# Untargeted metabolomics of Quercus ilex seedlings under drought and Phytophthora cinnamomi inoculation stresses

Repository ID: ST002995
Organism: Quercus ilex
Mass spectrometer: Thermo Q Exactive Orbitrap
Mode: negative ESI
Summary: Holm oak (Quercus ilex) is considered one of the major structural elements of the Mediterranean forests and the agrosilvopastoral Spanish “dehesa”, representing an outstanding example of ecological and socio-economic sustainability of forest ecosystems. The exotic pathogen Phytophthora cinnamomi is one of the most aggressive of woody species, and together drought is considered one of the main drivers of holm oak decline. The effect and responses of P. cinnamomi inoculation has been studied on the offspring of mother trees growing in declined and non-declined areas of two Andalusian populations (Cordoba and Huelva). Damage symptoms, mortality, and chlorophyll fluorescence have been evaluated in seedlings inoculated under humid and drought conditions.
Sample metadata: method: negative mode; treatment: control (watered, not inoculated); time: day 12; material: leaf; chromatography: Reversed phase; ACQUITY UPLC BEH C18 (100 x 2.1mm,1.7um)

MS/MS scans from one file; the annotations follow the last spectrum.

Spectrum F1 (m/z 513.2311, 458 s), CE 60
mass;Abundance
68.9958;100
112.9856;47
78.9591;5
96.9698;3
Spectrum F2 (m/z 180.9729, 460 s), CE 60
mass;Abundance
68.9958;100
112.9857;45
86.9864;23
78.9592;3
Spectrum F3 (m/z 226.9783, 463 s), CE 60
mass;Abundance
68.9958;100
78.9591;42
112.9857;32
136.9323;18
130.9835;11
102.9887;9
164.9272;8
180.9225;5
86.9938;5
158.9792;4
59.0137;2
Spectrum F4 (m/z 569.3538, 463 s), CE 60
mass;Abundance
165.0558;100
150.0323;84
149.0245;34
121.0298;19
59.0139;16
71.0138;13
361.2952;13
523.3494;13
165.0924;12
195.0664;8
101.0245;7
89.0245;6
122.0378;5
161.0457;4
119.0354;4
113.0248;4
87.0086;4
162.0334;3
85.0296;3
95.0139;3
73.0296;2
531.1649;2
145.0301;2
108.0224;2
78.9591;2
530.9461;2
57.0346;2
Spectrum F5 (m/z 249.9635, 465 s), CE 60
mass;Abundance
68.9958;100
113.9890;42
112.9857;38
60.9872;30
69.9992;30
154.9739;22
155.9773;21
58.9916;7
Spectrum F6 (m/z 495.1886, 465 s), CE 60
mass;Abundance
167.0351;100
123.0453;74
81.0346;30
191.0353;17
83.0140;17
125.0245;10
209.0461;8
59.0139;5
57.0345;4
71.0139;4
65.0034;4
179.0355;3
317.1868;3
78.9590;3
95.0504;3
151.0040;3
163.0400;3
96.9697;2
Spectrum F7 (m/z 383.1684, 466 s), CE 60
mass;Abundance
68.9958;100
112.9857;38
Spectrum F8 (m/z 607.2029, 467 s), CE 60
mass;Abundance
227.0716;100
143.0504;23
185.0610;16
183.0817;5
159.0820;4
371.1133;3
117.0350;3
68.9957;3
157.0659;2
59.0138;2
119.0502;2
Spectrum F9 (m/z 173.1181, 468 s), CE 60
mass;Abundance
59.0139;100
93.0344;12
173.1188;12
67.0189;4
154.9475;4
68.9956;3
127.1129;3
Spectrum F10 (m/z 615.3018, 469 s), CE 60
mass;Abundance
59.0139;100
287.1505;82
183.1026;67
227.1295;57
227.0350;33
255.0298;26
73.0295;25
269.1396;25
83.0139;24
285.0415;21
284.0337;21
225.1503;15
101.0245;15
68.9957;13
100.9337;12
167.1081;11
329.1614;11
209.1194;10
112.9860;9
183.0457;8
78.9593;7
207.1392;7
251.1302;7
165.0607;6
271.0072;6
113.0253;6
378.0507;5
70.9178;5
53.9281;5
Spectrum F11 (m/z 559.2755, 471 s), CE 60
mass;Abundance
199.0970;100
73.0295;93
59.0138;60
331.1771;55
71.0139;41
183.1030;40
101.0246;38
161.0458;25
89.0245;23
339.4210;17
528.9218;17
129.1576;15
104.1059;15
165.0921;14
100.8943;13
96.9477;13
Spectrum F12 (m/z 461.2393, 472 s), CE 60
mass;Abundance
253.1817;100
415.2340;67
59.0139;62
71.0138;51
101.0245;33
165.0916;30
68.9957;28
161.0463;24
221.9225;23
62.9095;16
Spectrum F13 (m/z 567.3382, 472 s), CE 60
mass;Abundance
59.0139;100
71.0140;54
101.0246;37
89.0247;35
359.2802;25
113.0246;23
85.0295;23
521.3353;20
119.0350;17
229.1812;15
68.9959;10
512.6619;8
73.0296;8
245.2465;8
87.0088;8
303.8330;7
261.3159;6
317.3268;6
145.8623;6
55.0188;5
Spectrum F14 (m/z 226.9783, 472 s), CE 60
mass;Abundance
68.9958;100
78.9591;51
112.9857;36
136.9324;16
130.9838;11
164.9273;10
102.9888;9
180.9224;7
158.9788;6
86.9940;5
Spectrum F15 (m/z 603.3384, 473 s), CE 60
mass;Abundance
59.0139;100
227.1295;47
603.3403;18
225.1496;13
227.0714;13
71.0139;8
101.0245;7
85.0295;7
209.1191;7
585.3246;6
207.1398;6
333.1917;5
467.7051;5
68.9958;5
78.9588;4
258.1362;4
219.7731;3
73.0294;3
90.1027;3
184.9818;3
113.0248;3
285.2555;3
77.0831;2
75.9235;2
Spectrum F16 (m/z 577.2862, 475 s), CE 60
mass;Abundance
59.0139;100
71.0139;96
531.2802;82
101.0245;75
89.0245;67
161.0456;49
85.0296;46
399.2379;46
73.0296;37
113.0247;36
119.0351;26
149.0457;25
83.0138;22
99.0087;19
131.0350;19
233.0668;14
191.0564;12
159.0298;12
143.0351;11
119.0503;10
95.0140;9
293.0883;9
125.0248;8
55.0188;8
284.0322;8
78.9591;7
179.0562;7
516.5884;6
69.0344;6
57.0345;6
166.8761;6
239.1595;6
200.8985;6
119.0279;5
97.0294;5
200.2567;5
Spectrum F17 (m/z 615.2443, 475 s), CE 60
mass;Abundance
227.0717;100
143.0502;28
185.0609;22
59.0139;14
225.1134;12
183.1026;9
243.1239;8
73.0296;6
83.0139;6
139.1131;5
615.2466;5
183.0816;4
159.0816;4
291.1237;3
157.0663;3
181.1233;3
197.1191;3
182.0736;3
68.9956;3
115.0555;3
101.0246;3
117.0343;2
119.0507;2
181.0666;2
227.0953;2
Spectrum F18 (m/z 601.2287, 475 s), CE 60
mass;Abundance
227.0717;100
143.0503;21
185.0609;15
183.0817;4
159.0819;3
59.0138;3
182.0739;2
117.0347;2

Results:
F1 (513.2311): Unknown.
F2 (180.9729): Not annotated.
F3 (226.9783): Unassigned.
F4 (569.3538): The ion is C27H53O12-.
Peaks:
  523.3494 = C26H51O10-
  361.2952 = C20H41O5-
  195.0664 = C10H11O4-
  165.0924 = C10H13O2-
  165.0558 = C9H9O3-
  161.0457 = C6H9O5-
  150.0323 = C8H6O3-•
  149.0245 = C8H5O3-
  121.0298 = C7H5O2-
  119.0354 = C4H7O4-
  101.0245 = C4H5O3-
  89.0245 = C3H5O3-
  71.0138 = C3H3O2-
  59.0139 = C2H3O2-
F5 (249.9635): Unassigned.
F6 (495.1886): Likely formula C24H32O11 ([M-H]-, ion C24H31O11-). Class: Saccharolipids.
Structure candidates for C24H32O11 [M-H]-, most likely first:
  CC(=O)c1c(O)cc(OC2OC(COC(=O)C3=CCC(C(C)(C)O)CC3)C(O)C(O)C2O)cc1O (in silico): 16%
  other: 84%
Peaks:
  209.0461 = C10H9O5-
  191.0353 = C10H7O4-
  167.0351 = C8H7O4-
  125.0245 = C6H5O3-
  123.0453 = C7H7O2-
  83.0140 = C4H3O2-
  81.0346 = C5H5O-
  59.0139 = C2H3O2-
F7 (383.1684): Likely formula C15H26O4 ([M+CF3COO]-, ion C17H26F3O6-). Another ion of the same compound would help confirm this.
Peaks:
  112.9857 = C2F3O2-
  68.9958 = CF3-
F8 (607.2029): Tentative composition C29H35O14-.
Peaks:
  227.0716 = C14H11O3-
  185.0610 = C12H9O2-
  183.0817 = C13H11O-
  143.0504 = C10H7O-
F9 (173.1181): Tentative composition C9H17O3-.
Peaks:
  173.1188 = C9H17O3- precursor
  93.0344 = C6H5O-
  67.0189 = C4H3O-
  59.0139 = C2H3O2-
F10 (615.3018): Tentative composition C30H47O13-.
Peaks:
  329.1614 = C16H25O7-
  287.1505 = C14H23O6-
  285.0415 = C15H9O6-
  284.0337 = C15H8O6-•
  269.1396 = C14H21O5-
  227.1295 = C12H19O4-
  227.0350 = C13H7O4-
  225.1503 = C13H21O3-
  209.1194 = C12H17O3-
  207.1392 = C13H19O2-
  183.1026 = C10H15O3-
  183.0457 = C12H7O2-
  167.1081 = C10H15O2-
  113.0253 = C5H5O3-
  101.0245 = C4H5O3-
  83.0139 = C4H3O2-
  73.0295 = C3H5O2-
  59.0139 = C2H3O2-
F11 (559.2755): The ion is C27H43O12-.
Peaks:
  331.1771 = C16H27O7-
  199.0970 = C10H15O4-
  183.1030 = C10H15O3-
  165.0921 = C10H13O2-
  161.0458 = C6H9O5-
  101.0246 = C4H5O3-
  89.0245 = C3H5O3-
  73.0295 = C3H5O2-
  71.0139 = C3H3O2-
  59.0138 = C2H3O2-
F12 (461.2393): The ion is C22H37O10-.
Peaks:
  415.2340 = C21H35O8-
  253.1817 = C15H25O3-
  165.0916 = C10H13O2-
  161.0463 = C6H9O5-
  101.0245 = C4H5O3-
  71.0138 = C3H3O2-
  59.0139 = C2H3O2-
F13 (567.3382): The ion is C27H51O12-.
Peaks:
  359.2802 = C20H39O5-
  229.1812 = C13H25O3-
  119.0350 = C4H7O4-
  113.0246 = C5H5O3-
  101.0246 = C4H5O3-
  89.0247 = C3H5O3-
  87.0088 = C3H3O3-
  85.0295 = C4H5O2-
  73.0296 = C3H5O2-
  71.0140 = C3H3O2-
  59.0139 = C2H3O2-
  55.0188 = C3H3O-
F14 (226.9783): Unknown.
F15 (603.3384): Tentative composition C30H51O12-.
Peaks:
  603.3403 = C30H51O12- precursor
  333.1917 = C16H29O7-
  227.1295 = C12H19O4-
  227.0714 = C14H11O3-
  225.1496 = C13H21O3-
  209.1191 = C12H17O3-
  207.1398 = C13H19O2-
  101.0245 = C4H5O3-
  85.0295 = C4H5O2-
  71.0139 = C3H3O2-
  59.0139 = C2H3O2-
F16 (577.2862): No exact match. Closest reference: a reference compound, CC12CCC(C(OC3OC(COC4OCC(O)(CO)C4O)C(O)C(O)C3O)C1)C(C)(C)O2 ([M+HCOO]- 509.2240), shifted by +68.0626 (+C5H8). Likely C26H44O11, observed as [M+HCOO]-.
Peaks:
  531.2802 = C26H43O11-
  293.0883 = C11H17O9-
  233.0668 = C9H13O7-
  191.0564 = C7H11O6-
  179.0562 = C6H11O6-
  161.0456 = C6H9O5-
  159.0298 = C6H7O5-
  149.0457 = C5H9O5-
  143.0351 = C6H7O4-
  131.0350 = C5H7O4-
  125.0248 = C6H5O3-
  119.0351 = C4H7O4-
  113.0247 = C5H5O3-
  101.0245 = C4H5O3-
  99.0087 = C4H3O3-
  97.0294 = C5H5O2-
  95.0140 = C5H3O2-
  89.0245 = C3H5O3-
  85.0296 = C4H5O2-
  83.0138 = C4H3O2-
  73.0296 = C3H5O2-
  71.0139 = C3H3O2-
  69.0344 = C4H5O-
  59.0139 = C2H3O2-
  57.0345 = C3H5O-
  55.0188 = C3H3O-
F17 (615.2443): Tentative composition C32H39O12-.
Peaks:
  615.2466 = C32H39O12- precursor
  243.1239 = C12H19O5-
  227.0717 = C14H11O3-
  225.1134 = C12H17O4-
  185.0609 = C12H9O2-
  183.1026 = C10H15O3-
  143.0502 = C10H7O-
  139.1131 = C9H15O-
  83.0139 = C4H3O2-
  73.0296 = C3H5O2-
  59.0139 = C2H3O2-
F18 (601.2287): The ion is C31H37O12-. Class: Stilbenes.
Peaks:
  227.0717 = C14H11O3-
  185.0609 = C12H9O2-
  183.0817 = C13H11O-
  143.0503 = C10H7O-
